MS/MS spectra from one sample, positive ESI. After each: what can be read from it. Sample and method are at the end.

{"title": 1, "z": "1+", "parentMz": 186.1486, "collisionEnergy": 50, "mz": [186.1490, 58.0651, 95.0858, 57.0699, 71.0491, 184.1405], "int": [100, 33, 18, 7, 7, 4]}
Ion formula C10H20NO2+; adduct and structure open. Confidence 1.00. Retention 231 s.
Peak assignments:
  57.0699: C4H9+
  58.0651: C3H8N+
  71.0491: C4H7O+
  95.0858: C7H11+ (loss of C3H9NO2)
  186.1490: C10H20NO2+ precursor

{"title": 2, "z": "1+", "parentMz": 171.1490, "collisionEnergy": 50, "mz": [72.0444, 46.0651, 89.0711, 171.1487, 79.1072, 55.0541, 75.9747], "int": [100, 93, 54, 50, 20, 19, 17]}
3-Cyclohexyl-1,1-dimethylurea, CN(C)C(=O)NC1CCCCC1; C9H18N2O, [M+H]+. No standard was run. Class: Organic carbonic acids and derivatives. Confidence 0.90. Retention 231 s.
Peak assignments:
  46.0651: C2H8N+
  55.0541: C4H7+
  72.0444: C3H6NO+ (loss of C6H13N)
  89.0711: C3H9N2O+ (loss of C6H10)
  171.1487: C9H19N2O+ precursor
Ranked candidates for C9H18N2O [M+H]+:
  3-Cyclohexyl-1,1-dimethylurea, CN(C)C(=O)NC1CCCCC1: 0.90
  none of these: 0.10

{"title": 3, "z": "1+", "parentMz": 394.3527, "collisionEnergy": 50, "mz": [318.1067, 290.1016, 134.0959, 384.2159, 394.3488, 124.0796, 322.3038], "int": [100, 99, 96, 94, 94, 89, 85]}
No annotation. Retention 232 s.

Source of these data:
Organism: Homo sapiens (uninfected)
MS platform: Thermo Orbitrap Exploris 240
Sample metadata: material: red blood cells; health: uninfected; dose: 41 µM; time: 12 h; chromatography: HILIC; Atlantis Premier BEH Z-HILIC (100 x 2.1mm, 1.7um)
Project: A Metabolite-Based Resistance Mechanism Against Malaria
